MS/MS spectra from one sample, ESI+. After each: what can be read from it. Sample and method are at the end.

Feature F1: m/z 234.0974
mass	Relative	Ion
110.0606	2
111.0443	3
122.0604	4	C7H8NO+
138.0552	3
139.0392	6	C7H7O3+
140.0470	2
140.0706	10	C7H10NO2+
152.0707	8	C8H10NO2+
156.0657	9	C7H10NO3+
164.0707	7
168.0657	29	C8H10NO3+
176.0660	7
180.0658	4	C9H10NO3+
182.0812	5
184.0606	3
186.0763	100	C8H12NO4+
188.0918	3
200.0919	65
210.9526	4
217.0942	3
234.0973	34	precursor
Interpretation: Likely formula C9H15NO6 ([M+H]+, ion C9H16NO6+). (p = 0.74). Observed at 0.8 min.

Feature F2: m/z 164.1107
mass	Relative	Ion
82.0145	6
100.0249	15
100.1126	100	C6H14N+
105.0373	31	C4H9OS+
118.0352	3
164.1103	3	precursor
Interpretation: Likely formula C7H17NOS ([M+H]+, ion C7H18NOS+). (p = 0.97). Observed at 0.9 min.
Possible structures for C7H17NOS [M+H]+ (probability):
- 3-methylsulfinyl-N-propylpropan-1-amine, CCCNCCCS(C)=O 0.12
- 3-methylsulfinyl-N-propan-2-ylpropan-1-amine, CC(C)NCCCS(C)=O 0.04
- other 0.84

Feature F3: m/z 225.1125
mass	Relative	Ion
79.0549	42	C6H7+
81.0343	3
81.0706	27	C6H9+
85.0292	4
91.0550	11	C7H7+
93.0707	5	C7H9+
95.0498	12	C6H7O+
95.0862	36	C7H11+
103.0550	4	C8H7+
105.0704	100	C8H9+
107.0496	64	C7H7O+
107.0860	5	C8H11+
109.0653	17	C7H9O+
117.0549	6	C5H9O3+
123.0808	47	C8H11O+
129.0549	43	C6H9O3+
133.0650	24	C9H9O+
151.0755	36	C9H11O2+
165.0541	4
193.0498	4
207.1015	3
225.1109	30	precursor
Interpretation: Ion formula C12H17O4+; adduct and structure open. (p = 1.00). Observed at 3.0 min.

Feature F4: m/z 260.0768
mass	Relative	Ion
76.0401	52	C2H6NO2+
81.0342	91	C5H5O+
108.0449	10	C6H6NO+
124.0395	3
125.0237	100	C6H5O3+
136.0394	9	C7H6NO2+
138.0551	12	C7H8NO2+
139.0392	5	C7H7O3+
141.0548	11	C7H9O3+
154.0504	2
166.0500	2
168.0655	7	C8H10NO3+
172.9437	3
182.0451	10	C8H8NO4+
185.0448	26	C8H9O5+
196.0606	29	C9H10NO4+
Interpretation: Likely formula C10H13NO7 ([M+H]+, ion C10H14NO7+). Likely class: Carboxylic acids and derivatives. (p = 0.92). Observed at 2.1 min.

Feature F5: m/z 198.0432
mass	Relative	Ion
95.0610	3
108.0118	13	C2H6NO2S+
134.0273	2
152.0378	100	C4H10NO3S+
156.9809	6
174.9916	24
193.0023	10
198.0435	7	precursor
Interpretation: Likely formula C5H11NO5S ([M+H]+, ion C5H12NO5S+). Likely class: Carboxylic acids and derivatives. (p = 0.93). Observed at 0.9 min.
Possible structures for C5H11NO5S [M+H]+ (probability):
- Tauropine, CC(NCCS(=O)(=O)O)C(=O)O 0.19
- other 0.81

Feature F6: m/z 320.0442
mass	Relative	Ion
127.0870	2
135.0442	7	C8H7O2+
152.0707	48	C8H10NO2+
181.0497	7	C9H9O4+
194.0815	2
198.0759	7	C9H12NO4+
215.0014	5	C8H7O5S+
218.9965	2
232.0277	100	C8H10NO5S+
255.8768	2
261.0066	6	C9H9O7S+
274.0384	8	C10H12NO6S+
278.0330	44	C9H12NO7S+
278.0635	2
Interpretation: Likely formula C11H13NO8S ([M+H]+, ion C11H14NO8S+). Likely class: Carboxylic acids and derivatives. (p = 1.00). Observed at 2.7 min.
Possible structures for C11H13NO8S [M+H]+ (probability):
- CC(=O)NC(Cc1ccc(O)c(OS(=O)(=O)O)c1)C(=O)O (in silico) 0.15
- CC(=O)NC(Cc1ccc(OS(=O)(=O)O)c(O)c1)C(=O)O (in silico) 0.06
- other 0.79

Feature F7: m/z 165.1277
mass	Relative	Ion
79.0549	20	C6H7+
81.0706	27	C6H9+
83.0499	4	C5H7O+
91.0549	31	C7H7+
93.0704	35	C7H9+
95.0497	100	C6H7O+
95.0861	18	C7H11+
97.0654	15	C6H9O+
101.0254	2
105.0704	19	C8H9+
107.0612	3
107.0860	7	C8H11+
109.0653	8	C7H9O+
109.1018	3
111.0808	3
119.0860	16	C9H11+
121.1016	5	C9H13+
123.0808	6	C8H11O+
141.9793	2
147.1169	13	C11H15+
148.0873	3
165.1276	29	precursor
Interpretation: Ion formula C11H17O+; adduct and structure open. (p = 1.00). Observed at 3.1 min.

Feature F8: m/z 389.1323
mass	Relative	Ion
113.0214	13	C3H6NaO3+
173.0423	100	C5H10NaO5+
208.0737	2
251.0795	3
298.1053	21	C15H17NNaO4+
316.1158	27	C15H19NNaO5+
344.1108	2
372.1064	2
389.1324	44	precursor
Interpretation: Likely formula C17H22N2O7 ([M+Na]+, ion C17H22N2NaO7+). (p = 0.95). Observed at 1.0 min.
Possible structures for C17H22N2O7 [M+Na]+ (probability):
- O=C(O)C1Cc2c([nH]c3ccccc23)C(C(O)C(O)C(O)C(O)CO)N1 0.49
- Tryptophan 2-C-mannoside, NC(Cc1c(C2OC(CO)C(O)C(O)C2O)[nH]c2ccccc12)C(=O)O 0.15
- CCC(O)C(O)(O)C(O)(O)C1NC(C(=O)O)Cc2c1[nH]c1ccccc21 0.04
- other 0.32

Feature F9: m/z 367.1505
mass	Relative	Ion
130.0653	17	C9H8N+
144.0809	55	C10H10N+
156.0810	46	C11H10N+
160.0759	13	C10H10NO+
168.0809	18	C12H10N+
170.0602	33	C11H8NO+
182.0602	16	C12H8NO+
184.0759	34	C12H10NO+
188.0708	38	C11H10NO2+
202.0865	40	C12H12NO2+
205.0974	11	C11H13N2O2+
212.0706	15
229.0974	67	C13H13N2O2+
230.0813	100	C13H12NO3+
247.1079	50	C13H15N2O3+
254.0814	18	C15H12NO3+
258.1126	21	C15H16NO3+
276.1230	11	C15H18NO4+
314.1023	12	C17H16NO5+
332.1130	28	C17H18NO6+
350.1239	14	C17H20NO7+
367.1505	27	precursor
Interpretation: Best formula C17H22N2O7 as [M+H]+; not identified further. Observed at 1.0 min.

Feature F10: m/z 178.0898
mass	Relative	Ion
84.0814	18	C5H10N+
87.0269	8	C4H7S+
102.0555	9	C4H8NO2+
130.0865	19	C6H12NO2+
132.0844	25	C6H14NS+
133.0320	100	C5H9O2S+
178.0898	26	precursor
Interpretation: Likely formula C7H15NO2S ([M+H]+, ion C7H16NO2S+). (p = 1.00). Observed at 0.8 min.
Possible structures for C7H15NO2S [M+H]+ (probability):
- 2-(dimethylamino)-4-methylsulfanylbutanoic acid, CSCCC(C(=O)O)N(C)C 0.35
- 2-(ethylamino)-4-methylsulfanylbutanoic acid, CCNC(CCSC)C(=O)O 0.06
- other 0.59

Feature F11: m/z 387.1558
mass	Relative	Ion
219.0808	11	C16H11O+
221.0968	6	C16H13O+
223.0755	3
225.0919	4
236.1067	19
238.1227	21	C16H16NO+
240.1019	11	C15H14NO2+
253.1335	98	C16H17N2O+
254.1173	15
265.0861	8	C17H13O3+
269.0817	3
282.1124	51
295.1440	41
299.1392	100	C17H19N2O3+
300.1242	7	C17H18NO4+
311.0911	3
323.1387	4
324.1222	10
328.1175	19
341.1498	88	C19H21N2O4+
345.1445	19	C18H21N2O5+
387.1556	9	precursor
Interpretation: Likely formula C20H22N2O6 ([M+H]+, ion C20H23N2O6+). (p = 0.91). Observed at 2.8 min.

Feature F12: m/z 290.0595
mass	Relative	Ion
86.0608	11
86.0972	16
114.0556	7	C5H8NO2+
120.0036	7
139.0505	20	C6H7N2O2+
155.0273	14	C6H7N2OS+
158.0450	8
159.0223	14	C5H7N2O2S+
159.0588	36
174.0141	7
175.0219	12	C10H7OS+
187.0538	30
190.0453	100	C11H10OS+•
196.0283	8
213.0374	72
231.0464	20	C11H9N3OS+•
244.0492	19
246.1277	21
258.0907	32
262.0600	11
272.0507	15	C13H10N3O2S+
290.0611	58	precursor
Interpretation: Best formula C13H11N3O3S as [M+H]+; not identified further. Observed at 0.8 min.

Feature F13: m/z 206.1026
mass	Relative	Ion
81.0342	4	C5H5O+
82.0657	2
83.0498	23	C5H7O+
84.0450	7	C4H6NO+
85.0290	5	C4H5O2+
86.0606	3
98.0606	7	C5H8NO+
99.0445	7	C5H7O2+
102.0554	3
110.0604	14	C6H8NO+
111.0444	46	C6H7O2+
128.0708	11	C6H10NO2+
129.0548	24	C6H9O3+
146.0813	25	C6H12NO3+
164.0919	23	C6H14NO4+
170.0812	6	C8H12NO3+
188.0919	100	C8H14NO4+
206.1024	75	precursor
Interpretation: Likely formula C8H15NO5 ([M+H]+, ion C8H16NO5+). Likely class: Organooxygen compounds. (p = 0.88). Observed at 0.7 min.
Possible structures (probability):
- 1-Deoxy-N-acetylglucosamine, CC(=O)NC1COC(CO)C(O)C1O as [M+H]+ 0.24
- N-(1,3,4,5,6-pentahydroxyhexan-2-yl)acetamide, CC(=O)NC(CO)C(O)C(O)C(O)CO as [M+H-H2O]+ 0.08
- CC(=O)NC1C(O)COC(CO)C1O as [M+H]+ 0.07
- CC(=O)NCC1OC(CO)C(O)C1O as [M+H]+ 0.06
- CC(=O)NC1COC(C(O)CO)C1O as [M+H]+ 0.05
- other 0.50

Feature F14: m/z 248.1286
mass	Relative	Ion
91.0548	5	C7H7+
117.0702	2
119.0496	9	C8H7O+
124.0874	3
125.0912	2
143.0495	12	C10H7O+
147.0442	63	C9H7O2+
161.0597	2
171.0443	51	C11H7O2+
189.0549	75	C11H9O3+
248.1284	100	precursor
Interpretation: Ion formula C14H18NO3+; adduct and structure open. (p = 0.97). Observed at 2.8 min.

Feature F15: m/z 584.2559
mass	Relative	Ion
79.0549	6	C6H7+
85.0291	10	C4H5O2+
91.0396	8	C3H7O3+
95.0861	4	C7H11+
97.0290	6	C5H5O2+
105.0704	62	C8H9+
107.0497	7	C7H7O+
107.0861	2
109.0654	2
123.0808	22	C8H11O+
127.0392	5	C6H7O3+
129.0547	3
133.0651	52	C9H9O+
145.0497	8	C6H9O4+
151.0756	91	C9H11O2+
163.0603	8	C6H11O5+
169.0858	2
207.1020	4
225.1124	100	C12H17O4+
243.1227	4
Interpretation: Likely formula C24H38O15 ([M+NH4]+, ion C24H42NO15+). (p = 0.99). Observed at 3.0 min.

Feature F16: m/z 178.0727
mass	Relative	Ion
106.0404	1	C5H4N3+
119.0492	1
129.9535	1
132.0844	1
133.0511	16	C6H5N4+
135.0668	1	C6H7N4+
137.0461	2	C5H5N4O+
150.0773	1	C6H8N5+
151.0616	1	C6H7N4O+
161.0459	2	C7H5N4O+
165.0409	2
178.0725	100	precursor
Interpretation: Likely formula C7H7N5O ([M+H]+, ion C7H8N5O+). (p = 0.91). Observed at 1.0 min.
Possible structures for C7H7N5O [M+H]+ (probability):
- 2-Amino-4-hydroxypteridine, Cc1cnc2[nH]c(=N)nc(O)c2n1 0.10
- 2-(methylamino)-1H-pteridin-4-one, CNc1nc(=O)c2nccnc2[nH]1 0.05
- other 0.85

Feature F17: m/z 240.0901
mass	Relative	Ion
84.9603	2
108.0119	6	C2H6NO2S+
138.0220	15	C3H8NO3S+
152.0379	4
194.0848	100	C7H16NO3S+
240.0902	10	precursor
Interpretation: Likely formula C8H17NO5S ([M+H]+, ion C8H18NO5S+). Likely class: Carboxylic acids and derivatives. (p = 0.95). Observed at 1.1 min.
Possible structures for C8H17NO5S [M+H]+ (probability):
- CC(C)CC(NCCS(=O)(=O)O)C(=O)O 0.22
- other 0.78

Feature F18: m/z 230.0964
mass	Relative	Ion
100.0220	3	C4H6NS+
127.0328	100	C5H7N2S+
186.1062	51	C8H16N3S+
230.0960	19	precursor
Interpretation: C9H15N3O2S, seen as [M+H]+. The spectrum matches Ergothioneine, c1(CC(C(=O)[O-])[N+](C)(C)C)c[nH]c(=S)[nH]1 (MSI level 2). Regioisomers cannot be ruled out by MS2. Compound class: Organic acids and derivatives / Carboxylic acids and derivatives. Observed at 3.1 min.

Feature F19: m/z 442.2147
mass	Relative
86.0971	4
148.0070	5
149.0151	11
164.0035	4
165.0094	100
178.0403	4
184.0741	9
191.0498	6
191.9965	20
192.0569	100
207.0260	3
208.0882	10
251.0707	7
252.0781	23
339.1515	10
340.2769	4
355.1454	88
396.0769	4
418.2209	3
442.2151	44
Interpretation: Unknown. Observed at 3.1 min.

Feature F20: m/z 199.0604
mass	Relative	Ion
95.0497	21	C6H7O+
109.0288	12	C6H5O2+
111.0444	6	C6H7O2+
139.0391	100	C7H7O3+
157.0499	3
167.0341	30	C8H7O4+
199.0602	2	precursor
Interpretation: Likely formula C9H10O5 ([M+H]+, ion C9H11O5+). (p = 0.88). Observed at 1.7 min.

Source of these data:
Organism: Stachytarpheta cayennensis
Instrument: Q Exactive
Latitude and longitude as deposited: 21.64 N, 158.07 W
Method: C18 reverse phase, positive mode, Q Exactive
Extract: methanol-water (4:1)
Material: plant
Data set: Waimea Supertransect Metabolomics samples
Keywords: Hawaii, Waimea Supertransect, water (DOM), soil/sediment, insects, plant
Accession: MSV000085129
